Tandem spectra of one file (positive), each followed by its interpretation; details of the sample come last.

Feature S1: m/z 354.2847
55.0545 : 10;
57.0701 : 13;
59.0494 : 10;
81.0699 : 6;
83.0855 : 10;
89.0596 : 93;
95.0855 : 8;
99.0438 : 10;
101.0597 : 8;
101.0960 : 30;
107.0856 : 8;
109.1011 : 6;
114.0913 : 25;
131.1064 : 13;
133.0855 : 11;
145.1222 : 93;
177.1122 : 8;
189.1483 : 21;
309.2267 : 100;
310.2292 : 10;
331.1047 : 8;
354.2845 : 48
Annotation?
Ion formula C17H40NO6+; adduct and structure open. Likely class: Organooxygen compounds. (p = 0.97). RT 249 s.
Peak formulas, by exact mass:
354.2845 C17H40NO6+ (precursor)
309.2267 C15H33O6+ (C2H7N lost)
189.1483 C10H21O3+ (C7H19NO3 lost)
177.1122 C8H17O4+ (C9H23NO2 lost)
145.1222 C8H17O2+
133.0855 C6H13O3+
131.1064 C7H15O2+
109.1011 C8H13+
107.0856 C8H11+
101.0960 C6H13O+
101.0597 C5H9O2+
99.0438 C5H7O2+
95.0855 C7H11+
89.0596 C4H9O2+
83.0855 C6H11+
81.0699 C6H9+
59.0494 C3H7O+
57.0701 C4H9+
55.0545 C4H7+

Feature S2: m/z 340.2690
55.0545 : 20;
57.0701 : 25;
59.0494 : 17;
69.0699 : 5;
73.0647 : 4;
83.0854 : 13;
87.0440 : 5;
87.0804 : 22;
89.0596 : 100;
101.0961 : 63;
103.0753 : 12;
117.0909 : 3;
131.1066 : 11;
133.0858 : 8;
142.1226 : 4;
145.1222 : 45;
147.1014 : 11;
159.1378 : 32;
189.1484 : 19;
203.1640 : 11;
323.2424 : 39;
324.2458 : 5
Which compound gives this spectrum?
C16H38NO6+; most likely C16H34O6 as [M+NH4]+. No structure assigned. Likely class: Organooxygen compounds. (p = 0.98). RT 270 s.
Peak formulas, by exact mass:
323.2424 C16H35O6+ (NH3 lost)
159.1378 C9H19O2+ (C7H19NO4 lost)
147.1014 C7H15O3+ (C9H23NO3 lost)
145.1222 C8H17O2+ (C8H21NO4 lost)
133.0858 C6H13O3+
131.1066 C7H15O2+
103.0753 C5H11O2+
101.0961 C6H13O+
89.0596 C4H9O2+
87.0804 C5H11O+
87.0440 C4H7O2+
83.0854 C6H11+
69.0699 C5H9+
59.0494 C3H7O+
57.0701 C4H9+
55.0545 C4H7+

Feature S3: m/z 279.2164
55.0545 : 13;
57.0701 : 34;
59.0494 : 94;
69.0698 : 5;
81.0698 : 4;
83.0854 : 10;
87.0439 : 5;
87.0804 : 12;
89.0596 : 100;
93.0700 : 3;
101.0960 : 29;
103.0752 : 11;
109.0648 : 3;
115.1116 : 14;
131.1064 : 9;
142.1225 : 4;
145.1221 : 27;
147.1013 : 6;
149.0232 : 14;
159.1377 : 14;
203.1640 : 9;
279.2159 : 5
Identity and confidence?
C14H31O5+; most likely C14H30O5 as [M+H]+. No structure assigned. Likely class: Organooxygen compounds. (p = 0.95). RT 267 s.
Peak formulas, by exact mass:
279.2159 C14H31O5+ (precursor)
203.1640 C11H23O3+ (C3H8O2 lost)
159.1377 C9H19O2+ (C5H12O3 lost)
147.1013 C7H15O3+ (C7H16O2 lost)
145.1221 C8H17O2+ (C6H14O3 lost)
131.1064 C7H15O2+ (C7H16O3 lost)
115.1116 C7H15O+ (C7H16O4 lost)
103.0752 C5H11O2+ (C9H20O3 lost)
101.0960 C6H13O+ (C8H18O4 lost)
89.0596 C4H9O2+ (C10H22O3 lost)
87.0804 C5H11O+ (C9H20O4 lost)
87.0439 C4H7O2+ (C10H24O3 lost)
83.0854 C6H11+ (C8H20O5 lost)
69.0698 C5H9+
59.0494 C3H7O+
57.0701 C4H9+
55.0545 C4H7+

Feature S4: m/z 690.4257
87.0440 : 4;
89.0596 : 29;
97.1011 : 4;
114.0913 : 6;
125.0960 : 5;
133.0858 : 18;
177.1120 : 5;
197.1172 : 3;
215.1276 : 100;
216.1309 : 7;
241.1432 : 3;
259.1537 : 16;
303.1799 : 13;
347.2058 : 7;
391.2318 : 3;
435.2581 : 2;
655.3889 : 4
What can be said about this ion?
C31H64NO15+; most likely C31H60O15 as [M+NH4]+. No structure assigned. (p = 0.97). RT 264 s.
Peak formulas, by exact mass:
347.2058 C17H31O7+
303.1799 C15H27O6+
259.1537 C13H23O5+
215.1276 C11H19O4+
177.1120 C8H17O4+
133.0858 C6H13O3+
125.0960 C8H13O+
97.1011 C7H13+
89.0596 C4H9O2+
Ranked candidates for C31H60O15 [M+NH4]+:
O=C(O)CCCCCCCC(=O)OCCOCCOCCOCCOCCOCCOCCOCCOCCOCCOCCO (in silico), p=20%
not listed, p=80%

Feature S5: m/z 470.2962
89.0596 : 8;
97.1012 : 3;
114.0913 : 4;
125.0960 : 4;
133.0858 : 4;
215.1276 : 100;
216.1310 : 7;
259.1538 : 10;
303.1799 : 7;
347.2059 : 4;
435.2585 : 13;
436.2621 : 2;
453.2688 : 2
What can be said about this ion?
C21H44NO10+; most likely C21H40O10 as [M+NH4]+. No structure assigned. (p = 0.97). RT 250 s.
Peak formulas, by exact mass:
435.2585 C21H39O9+ (H2O + NH3 lost)
215.1276 C11H19O4+
133.0858 C6H13O3+
125.0960 C8H13O+
89.0596 C4H9O2+
Ranked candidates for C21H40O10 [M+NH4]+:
O=C(O)CCCCCCCC(=O)OCCOCCOCCOCCOCCOCCO (in silico), p=21%
not listed, p=79%

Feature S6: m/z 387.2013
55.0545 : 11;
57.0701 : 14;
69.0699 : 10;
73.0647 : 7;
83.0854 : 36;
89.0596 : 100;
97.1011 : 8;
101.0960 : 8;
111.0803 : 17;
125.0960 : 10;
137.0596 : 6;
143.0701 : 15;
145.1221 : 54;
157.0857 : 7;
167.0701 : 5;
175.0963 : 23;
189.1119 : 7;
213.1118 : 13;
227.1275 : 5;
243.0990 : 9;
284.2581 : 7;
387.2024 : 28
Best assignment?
Precursor ion composition C19H31O8+; no structure assigned. RT 259 s.
Peak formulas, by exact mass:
387.2024 C19H31O8+ (precursor)
227.1275 C12H19O4+ (C7H12O4 lost)
213.1118 C11H17O4+ (C8H14O4 lost)
189.1119 C9H17O4+ (C10H14O4 lost)
175.0963 C8H15O4+
167.0701 C9H11O3+
157.0857 C8H13O3+
145.1221 C8H17O2+
143.0701 C7H11O3+
137.0596 C8H9O2+
125.0960 C8H13O+
111.0803 C7H11O+
101.0960 C6H13O+
97.1011 C7H13+
89.0596 C4H9O2+
83.0854 C6H11+
73.0647 C4H9O+
69.0699 C5H9+
57.0701 C4H9+
55.0545 C4H7+

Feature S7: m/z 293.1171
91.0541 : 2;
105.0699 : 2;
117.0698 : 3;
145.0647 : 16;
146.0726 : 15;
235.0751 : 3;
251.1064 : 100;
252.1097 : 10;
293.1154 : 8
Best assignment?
Ion formula C19H17O3+; adduct and structure open. (p = 1.00). RT 269 s.
Peak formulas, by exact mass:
293.1154 C19H17O3+ (precursor)
251.1064 C17H15O2+ (C2H2O lost)
146.0726 C10H10O+•
145.0647 C10H9O+ (C9H8O2 lost)

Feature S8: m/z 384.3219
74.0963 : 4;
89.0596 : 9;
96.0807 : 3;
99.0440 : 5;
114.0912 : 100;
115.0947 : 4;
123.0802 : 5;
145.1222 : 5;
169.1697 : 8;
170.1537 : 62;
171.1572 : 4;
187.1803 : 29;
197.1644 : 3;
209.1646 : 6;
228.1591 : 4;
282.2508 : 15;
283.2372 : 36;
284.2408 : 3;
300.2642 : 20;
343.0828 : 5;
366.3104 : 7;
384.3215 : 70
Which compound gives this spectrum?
C21H42N3O3+; most likely C21H41N3O3 as [M+H]+. No structure assigned. Likely class: Fatty Acyls. (p = 0.97). RT 262 s.
Peak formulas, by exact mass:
384.3215 C21H42N3O3+ (precursor)
366.3104 C21H40N3O2+ (H2O lost)
300.2642 C16H34N3O2+ (C5H8O lost)
283.2372 C16H31N2O2+ (C5H11NO lost)
209.1646 C12H21N2O+ (C9H21NO2 lost)
187.1803 C10H23N2O+ (C11H19NO2 lost)
170.1537 C10H20NO+
169.1697 C10H21N2+
145.1222 C8H17O2+
123.0802 C8H11O+
114.0912 C6H12NO+
99.0440 C5H7O2+

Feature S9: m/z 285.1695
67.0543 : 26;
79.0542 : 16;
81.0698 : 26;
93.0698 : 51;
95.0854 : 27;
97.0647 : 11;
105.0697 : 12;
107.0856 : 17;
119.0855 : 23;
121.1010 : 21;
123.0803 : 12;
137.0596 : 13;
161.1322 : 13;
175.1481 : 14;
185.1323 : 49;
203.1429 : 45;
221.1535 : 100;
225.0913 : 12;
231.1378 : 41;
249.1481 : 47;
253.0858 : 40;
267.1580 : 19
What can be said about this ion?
C15H25O5+; most likely C15H24O5 as [M+H]+. No structure assigned. (p = 0.86). RT 271 s.
Peak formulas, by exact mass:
267.1580 C15H23O4+ (H2O lost)
249.1481 C15H21O3+ (2 H2O lost)
231.1378 C15H19O2+ (3 H2O lost)
221.1535 C14H21O2+ (CH2O2 + H2O lost)
203.1429 C14H19O+ (CH6O4 lost)
185.1323 C14H17+ (CH8O5 lost)
175.1481 C13H19+ (C2H6O5 lost)
161.1322 C12H17+ (C3H8O5 lost)
137.0596 C8H9O2+ (C7H16O3 lost)
123.0803 C8H11O+ (C7H14O4 lost)
121.1010 C9H13+ (C6H12O5 lost)
119.0855 C9H11+ (C6H14O5 lost)
107.0856 C8H11+ (C7H14O5 lost)
105.0697 C8H9+ (C7H16O5 lost)
97.0647 C6H9O+ (C9H16O4 lost)
95.0854 C7H11+ (C8H14O5 lost)
93.0698 C7H9+ (C8H16O5 lost)
81.0698 C6H9+
79.0542 C6H7+
67.0543 C5H7+

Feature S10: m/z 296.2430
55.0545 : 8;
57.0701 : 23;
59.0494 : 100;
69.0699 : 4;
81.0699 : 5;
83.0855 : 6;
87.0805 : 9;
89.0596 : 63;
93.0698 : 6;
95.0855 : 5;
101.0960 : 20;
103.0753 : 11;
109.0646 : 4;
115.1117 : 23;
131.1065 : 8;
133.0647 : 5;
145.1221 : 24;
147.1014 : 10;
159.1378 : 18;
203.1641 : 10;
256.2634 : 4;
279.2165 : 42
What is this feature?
C14H34NO5+; most likely C14H30O5 as [M+NH4]+. No structure assigned. (p = 0.99). RT 267 s.
Peak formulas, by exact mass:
279.2165 C14H31O5+ (NH3 lost)
203.1641 C11H23O3+ (C3H11NO2 lost)
159.1378 C9H19O2+ (C5H15NO3 lost)
147.1014 C7H15O3+ (C7H19NO2 lost)
145.1221 C8H17O2+ (C6H17NO3 lost)
131.1065 C7H15O2+ (C7H19NO3 lost)
115.1117 C7H15O+ (C7H19NO4 lost)
109.0646 C7H9O+ (C7H25NO4 lost)
103.0753 C5H11O2+ (C9H23NO3 lost)
101.0960 C6H13O+ (C8H21NO4 lost)
95.0855 C7H11+
93.0698 C7H9+
89.0596 C4H9O2+
87.0805 C5H11O+
83.0855 C6H11+
81.0699 C6H9+
69.0699 C5H9+
59.0494 C3H7O+
57.0701 C4H9+
55.0545 C4H7+

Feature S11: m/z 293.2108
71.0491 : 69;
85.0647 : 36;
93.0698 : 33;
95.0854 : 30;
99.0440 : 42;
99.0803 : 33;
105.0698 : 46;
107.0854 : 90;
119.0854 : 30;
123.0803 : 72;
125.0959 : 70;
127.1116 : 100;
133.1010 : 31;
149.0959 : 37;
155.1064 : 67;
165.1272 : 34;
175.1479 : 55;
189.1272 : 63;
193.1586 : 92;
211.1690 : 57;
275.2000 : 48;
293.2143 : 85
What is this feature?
Not annotated. RT 253 s.

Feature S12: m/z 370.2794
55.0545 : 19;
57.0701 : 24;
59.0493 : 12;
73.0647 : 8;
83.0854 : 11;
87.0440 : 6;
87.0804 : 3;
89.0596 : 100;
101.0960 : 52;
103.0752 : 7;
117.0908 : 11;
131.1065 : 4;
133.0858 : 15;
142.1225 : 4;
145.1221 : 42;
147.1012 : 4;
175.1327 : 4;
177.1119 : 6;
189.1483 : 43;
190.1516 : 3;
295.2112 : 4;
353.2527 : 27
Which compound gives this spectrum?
C17H40NO7+; most likely C17H36O7 as [M+NH4]+. No structure assigned. Likely class: Organooxygen compounds. (p = 0.97). RT 254 s.
Peak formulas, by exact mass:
353.2527 C17H37O7+ (NH3 lost)
295.2112 C14H31O6+ (C3H9NO lost)
189.1483 C10H21O3+ (C7H19NO4 lost)
177.1119 C8H17O4+ (C9H23NO3 lost)
145.1221 C8H17O2+
133.0858 C6H13O3+
117.0908 C6H13O2+
103.0752 C5H11O2+
101.0960 C6H13O+
89.0596 C4H9O2+
87.0440 C4H7O2+
83.0854 C6H11+
73.0647 C4H9O+
59.0493 C3H7O+
57.0701 C4H9+
55.0545 C4H7+
Ranked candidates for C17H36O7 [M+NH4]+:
CCCCOCCOCCOCCCOCCOCCOCCO (in silico), p=12%
CCCCOCCOCCOCCOCCCOCCOCCO (in silico), p=5%
CCCCCOCCOCCOCCOCCOCCOCCO, p=3%
not listed, p=80%

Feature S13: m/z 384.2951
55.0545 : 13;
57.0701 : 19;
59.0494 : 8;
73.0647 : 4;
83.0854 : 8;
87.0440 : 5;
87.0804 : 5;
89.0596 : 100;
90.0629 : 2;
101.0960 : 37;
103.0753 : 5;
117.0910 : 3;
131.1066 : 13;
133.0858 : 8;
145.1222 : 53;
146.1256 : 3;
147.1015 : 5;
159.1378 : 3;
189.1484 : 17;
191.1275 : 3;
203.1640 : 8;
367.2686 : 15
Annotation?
C18H42NO7+; most likely C18H38O7 as [M+NH4]+. No structure assigned. Likely class: Organooxygen compounds. (p = 0.96). RT 273 s.
Peak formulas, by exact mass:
367.2686 C18H39O7+ (NH3 lost)
203.1640 C11H23O3+ (C7H19NO4 lost)
189.1484 C10H21O3+ (C8H21NO4 lost)
147.1015 C7H15O3+
145.1222 C8H17O2+
133.0858 C6H13O3+
131.1066 C7H15O2+
103.0753 C5H11O2+
101.0960 C6H13O+
89.0596 C4H9O2+
87.0804 C5H11O+
87.0440 C4H7O2+
83.0854 C6H11+
59.0494 C3H7O+
57.0701 C4H9+
55.0545 C4H7+

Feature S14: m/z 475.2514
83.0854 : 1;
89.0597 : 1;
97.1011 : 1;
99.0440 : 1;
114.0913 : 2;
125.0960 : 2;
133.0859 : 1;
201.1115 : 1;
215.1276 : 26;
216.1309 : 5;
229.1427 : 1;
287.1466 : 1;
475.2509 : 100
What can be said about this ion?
C21H40NaO10+; most likely C21H40O10 as [M+Na]+. No structure assigned. Another ion of the same compound would help confirm this. (p = 0.91). RT 250 s.
Peak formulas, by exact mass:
475.2509 C21H40NaO10+ (precursor)
215.1276 C11H19O4+
125.0960 C8H13O+
97.1011 C7H13+
89.0597 C4H9O2+

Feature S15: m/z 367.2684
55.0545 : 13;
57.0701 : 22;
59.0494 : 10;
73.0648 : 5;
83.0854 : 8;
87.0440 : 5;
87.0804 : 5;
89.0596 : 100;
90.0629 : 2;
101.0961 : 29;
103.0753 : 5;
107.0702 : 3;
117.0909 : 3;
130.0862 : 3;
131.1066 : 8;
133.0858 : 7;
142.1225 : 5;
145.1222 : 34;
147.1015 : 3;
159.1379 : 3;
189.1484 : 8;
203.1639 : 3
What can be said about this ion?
C18H39O7+; most likely C18H38O7 as [M+H]+. No structure assigned. Likely class: Organooxygen compounds. (p = 0.98). RT 273 s.
Peak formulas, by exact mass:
189.1484 C10H21O3+ (C8H18O4 lost)
145.1222 C8H17O2+
133.0858 C6H13O3+
131.1066 C7H15O2+
103.0753 C5H11O2+
101.0961 C6H13O+
89.0596 C4H9O2+
87.0804 C5H11O+
87.0440 C4H7O2+
83.0854 C6H11+
73.0648 C4H9O+
59.0494 C3H7O+
57.0701 C4H9+
55.0545 C4H7+

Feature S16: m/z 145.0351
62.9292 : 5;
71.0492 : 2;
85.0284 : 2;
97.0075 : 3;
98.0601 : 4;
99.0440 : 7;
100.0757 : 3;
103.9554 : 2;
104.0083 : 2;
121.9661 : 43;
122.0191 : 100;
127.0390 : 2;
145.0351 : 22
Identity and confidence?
No confident match or formula. RT 266 s.

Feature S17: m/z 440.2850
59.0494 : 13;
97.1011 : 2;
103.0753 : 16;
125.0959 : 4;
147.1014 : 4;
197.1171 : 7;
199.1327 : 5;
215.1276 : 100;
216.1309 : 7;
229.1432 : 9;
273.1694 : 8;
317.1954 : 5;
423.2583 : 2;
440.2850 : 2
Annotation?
C20H42NO9+; most likely C20H38O9 as [M+NH4]+. No structure assigned. (p = 0.99). RT 268 s.
Peak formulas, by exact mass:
440.2850 C20H42NO9+ (precursor)
229.1432 C12H21O4+
215.1276 C11H19O4+
199.1327 C11H19O3+
197.1171 C11H17O3+
147.1014 C7H15O3+
103.0753 C5H11O2+
59.0494 C3H7O+
Ranked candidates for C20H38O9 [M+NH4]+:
COCCOCCOCCOCCOCCOC(=O)CCCCCCCC(=O)O (in silico), p=12%
COCCOCCOC(=O)CCCCCCCC(=O)OCCOCCOCCO (in silico), p=3%
not listed, p=85%

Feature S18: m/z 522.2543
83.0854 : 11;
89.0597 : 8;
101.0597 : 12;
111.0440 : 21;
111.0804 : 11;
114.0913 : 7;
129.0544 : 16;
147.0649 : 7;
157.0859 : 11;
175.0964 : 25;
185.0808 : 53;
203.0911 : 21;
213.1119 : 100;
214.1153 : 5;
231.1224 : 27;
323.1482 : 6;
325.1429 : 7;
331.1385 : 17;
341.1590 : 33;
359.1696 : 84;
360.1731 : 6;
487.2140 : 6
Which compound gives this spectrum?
Ion formula C23H40NO12+; adduct and structure open. (p = 0.98). RT 269 s.
Peak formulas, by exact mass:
359.1696 C17H27O8+ (C6H13NO4 lost)
341.1590 C17H25O7+ (C6H15NO5 lost)
331.1385 C15H23O8+ (C8H17NO4 lost)
231.1224 C11H19O5+
213.1119 C11H17O4+
203.0911 C9H15O5+
185.0808 C9H13O4+
175.0964 C8H15O4+
157.0859 C8H13O3+
147.0649 C6H11O4+
129.0544 C6H9O3+
111.0804 C7H11O+
111.0440 C6H7O2+
101.0597 C5H9O2+
89.0597 C4H9O2+
83.0854 C6H11+

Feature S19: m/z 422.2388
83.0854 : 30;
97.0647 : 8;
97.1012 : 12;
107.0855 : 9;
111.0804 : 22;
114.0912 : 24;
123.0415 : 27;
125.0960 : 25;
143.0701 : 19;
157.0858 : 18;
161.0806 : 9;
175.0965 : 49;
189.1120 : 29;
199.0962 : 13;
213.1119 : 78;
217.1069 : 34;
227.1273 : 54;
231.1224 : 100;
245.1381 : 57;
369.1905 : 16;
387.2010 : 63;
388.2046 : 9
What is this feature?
Ion formula C19H36NO9+; adduct and structure open. Likely class: Glycerolipids. (p = 1.00). RT 257 s.
Peak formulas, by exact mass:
387.2010 C19H31O8+ (H2O + NH3 lost)
369.1905 C19H29O7+ (2 H2O + NH3 lost)
245.1381 C12H21O5+ (C7H15NO4 lost)
231.1224 C11H19O5+ (C8H17NO4 lost)
227.1273 C12H19O4+ (C7H17NO5 lost)
217.1069 C10H17O5+
213.1119 C11H17O4+
199.0962 C10H15O4+
189.1120 C9H17O4+
175.0965 C8H15O4+
161.0806 C7H13O4+
157.0858 C8H13O3+
143.0701 C7H11O3+
125.0960 C8H13O+
111.0804 C7H11O+
107.0855 C8H11+
97.1012 C7H13+
97.0647 C6H9O+
83.0854 C6H11+

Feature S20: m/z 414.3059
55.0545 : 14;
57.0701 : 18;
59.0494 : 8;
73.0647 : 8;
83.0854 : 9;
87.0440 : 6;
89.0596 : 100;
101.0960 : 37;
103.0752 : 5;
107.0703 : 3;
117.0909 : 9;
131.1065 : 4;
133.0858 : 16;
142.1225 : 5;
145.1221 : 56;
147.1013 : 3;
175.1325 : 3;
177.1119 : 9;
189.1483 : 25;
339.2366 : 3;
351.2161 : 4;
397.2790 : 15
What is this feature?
C19H44NO8+; most likely C19H40O8 as [M+NH4]+. No structure assigned. Likely class: Organooxygen compounds. (p = 0.92). RT 260 s.
Peak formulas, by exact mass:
397.2790 C19H41O8+ (NH3 lost)
189.1483 C10H21O3+
177.1119 C8H17O4+
145.1221 C8H17O2+
133.0858 C6H13O3+
131.1065 C7H15O2+
117.0909 C6H13O2+
103.0752 C5H11O2+
101.0960 C6H13O+
89.0596 C4H9O2+
87.0440 C4H7O2+
83.0854 C6H11+
73.0647 C4H9O+
59.0494 C3H7O+
57.0701 C4H9+
55.0545 C4H7+
Ranked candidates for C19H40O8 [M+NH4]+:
CCCCOCCOCCOCCOCCOCCOCCOCCOC, p=11%
CCCCOCCOCCOCCCOCCOCCOCCOCCO (in silico), p=4%
CCCCCOCCOCCOCCOCCOCCOCCOCCO, p=3%
CCCCOCCOCCOCCOCCOCCCOCCOCCO (in silico), p=3%
not listed, p=79%

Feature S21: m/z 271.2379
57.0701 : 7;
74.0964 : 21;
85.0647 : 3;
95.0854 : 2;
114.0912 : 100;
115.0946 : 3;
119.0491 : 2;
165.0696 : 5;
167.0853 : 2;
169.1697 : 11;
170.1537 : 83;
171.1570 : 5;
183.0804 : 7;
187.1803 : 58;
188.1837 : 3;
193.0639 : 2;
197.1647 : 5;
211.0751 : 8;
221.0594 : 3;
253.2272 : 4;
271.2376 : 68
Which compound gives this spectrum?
C15H31N2O2+; most likely C15H30N2O2 as [M+H]+. No structure assigned. Likely class: Fatty Acyls. (p = 0.97). RT 256 s.
Peak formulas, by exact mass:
271.2376 C15H31N2O2+ (precursor)
253.2272 C15H29N2O+ (H2O lost)
197.1647 C11H21N2O+ (C4H10O lost)
187.1803 C10H23N2O+ (C5H8O lost)
170.1537 C10H20NO+ (C5H11NO lost)
169.1697 C10H21N2+ (C5H10O2 lost)
114.0912 C6H12NO+ (C9H19NO lost)
74.0964 C4H12N+ (C11H19NO2 lost)
57.0701 C4H9+
Ranked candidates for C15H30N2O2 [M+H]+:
CC(C)CNC(=O)CCCCCNC(=O)CC(C)C (in silico), p=8%
CCCCNC(=O)CCCCCNC(=O)CCCC (in silico), p=4%
not listed, p=88%

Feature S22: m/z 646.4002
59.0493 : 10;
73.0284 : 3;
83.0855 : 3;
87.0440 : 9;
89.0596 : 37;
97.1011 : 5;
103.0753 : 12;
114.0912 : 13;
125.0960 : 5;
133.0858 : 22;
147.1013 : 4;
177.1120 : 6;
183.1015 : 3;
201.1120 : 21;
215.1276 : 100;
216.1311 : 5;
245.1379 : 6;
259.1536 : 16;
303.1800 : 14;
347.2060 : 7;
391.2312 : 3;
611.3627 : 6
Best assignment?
C29H60NO14+; most likely C29H56O14 as [M+NH4]+. No structure assigned. (p = 0.95). RT 263 s.
Peak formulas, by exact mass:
611.3627 C29H55O13+ (H2O + NH3 lost)
347.2060 C17H31O7+
303.1800 C15H27O6+
259.1536 C13H23O5+
245.1379 C12H21O5+
215.1276 C11H19O4+
201.1120 C10H17O4+
177.1120 C8H17O4+
147.1013 C7H15O3+
133.0858 C6H13O3+
125.0960 C8H13O+
103.0753 C5H11O2+
97.1011 C7H13+
89.0596 C4H9O2+
87.0440 C4H7O2+
59.0493 C3H7O+
Ranked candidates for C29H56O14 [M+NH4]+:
O=C(O)CCCCCCCC(=O)OCCOCCOCCOCCOCCOCCOCCOCCOCCOCCO (in silico), p=16%
not listed, p=84%

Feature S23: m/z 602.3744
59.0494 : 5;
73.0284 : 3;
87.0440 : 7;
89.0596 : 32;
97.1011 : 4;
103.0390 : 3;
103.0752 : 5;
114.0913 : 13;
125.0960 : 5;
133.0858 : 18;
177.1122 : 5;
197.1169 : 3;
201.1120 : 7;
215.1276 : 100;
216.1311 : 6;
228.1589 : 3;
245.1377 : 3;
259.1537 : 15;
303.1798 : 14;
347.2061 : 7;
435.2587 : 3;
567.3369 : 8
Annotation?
C27H56NO13+; most likely C27H52O13 as [M+NH4]+. No structure assigned. (p = 0.96). RT 260 s.
Peak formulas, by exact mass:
567.3369 C27H51O12+ (H2O + NH3 lost)
303.1798 C15H27O6+
259.1537 C13H23O5+
215.1276 C11H19O4+
201.1120 C10H17O4+
177.1122 C8H17O4+
133.0858 C6H13O3+
125.0960 C8H13O+
103.0752 C5H11O2+
89.0596 C4H9O2+
87.0440 C4H7O2+
59.0494 C3H7O+
Ranked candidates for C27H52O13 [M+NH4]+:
O=C(O)CCCCCCCC(=O)OCCOCCOCCOCCOCCOCCOCCOCCOCCO (in silico), p=15%
O=C(CCCCCCCC(=O)OCCOCCOCCOCCOCCO)OCCOCCOCCOCCO (in silico), p=7%
not listed, p=78%

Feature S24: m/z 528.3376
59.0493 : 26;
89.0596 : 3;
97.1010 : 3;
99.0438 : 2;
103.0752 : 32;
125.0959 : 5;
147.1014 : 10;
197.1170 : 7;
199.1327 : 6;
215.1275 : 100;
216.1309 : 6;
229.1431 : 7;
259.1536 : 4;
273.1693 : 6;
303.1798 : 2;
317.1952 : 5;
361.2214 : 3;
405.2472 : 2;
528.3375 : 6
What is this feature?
Ion formula C24H50NO11+; adduct and structure open. Another ion of the same compound would help confirm this. (p = 0.90). RT 274 s.
Peak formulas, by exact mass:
528.3375 C24H50NO11+ (precursor)
273.1693 C14H25O5+
259.1536 C13H23O5+
229.1431 C12H21O4+
215.1275 C11H19O4+
199.1327 C11H19O3+
197.1170 C11H17O3+
147.1014 C7H15O3+
125.0959 C8H13O+
103.0752 C5H11O2+
59.0493 C3H7O+

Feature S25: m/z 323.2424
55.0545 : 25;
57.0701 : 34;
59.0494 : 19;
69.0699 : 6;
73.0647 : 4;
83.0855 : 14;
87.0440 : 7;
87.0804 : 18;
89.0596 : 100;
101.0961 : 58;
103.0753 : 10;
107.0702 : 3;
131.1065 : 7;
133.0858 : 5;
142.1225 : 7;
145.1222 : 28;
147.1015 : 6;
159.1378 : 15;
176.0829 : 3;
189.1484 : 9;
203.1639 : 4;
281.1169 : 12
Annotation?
C16H35O6+; most likely C16H34O6 as [M+H]+. No structure assigned. Likely class: Organooxygen compounds. (p = 0.92). RT 270 s.
Peak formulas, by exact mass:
203.1639 C11H23O3+ (C5H12O3 lost)
189.1484 C10H21O3+ (C6H14O3 lost)
159.1378 C9H19O2+ (C7H16O4 lost)
147.1015 C7H15O3+ (C9H20O3 lost)
145.1222 C8H17O2+ (C8H18O4 lost)
133.0858 C6H13O3+ (C10H22O3 lost)
131.1065 C7H15O2+ (C9H20O4 lost)
103.0753 C5H11O2+
101.0961 C6H13O+
89.0596 C4H9O2+
87.0804 C5H11O+
87.0440 C4H7O2+
83.0855 C6H11+
73.0647 C4H9O+
69.0699 C5H9+
59.0494 C3H7O+
57.0701 C4H9+
55.0545 C4H7+

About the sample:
Source given for the study: built environment
MS platform: Q Exactive
Study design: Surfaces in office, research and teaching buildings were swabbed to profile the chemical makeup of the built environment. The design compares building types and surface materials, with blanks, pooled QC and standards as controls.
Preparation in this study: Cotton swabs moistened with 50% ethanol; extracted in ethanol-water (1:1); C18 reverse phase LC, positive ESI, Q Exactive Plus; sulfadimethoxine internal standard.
Method: C18 positive ESI Q Exactive Plus
Setting: office building
Material: cloth surface swab
Extract: 50% ethanol
Surface location: couch_Rarmrest
Study: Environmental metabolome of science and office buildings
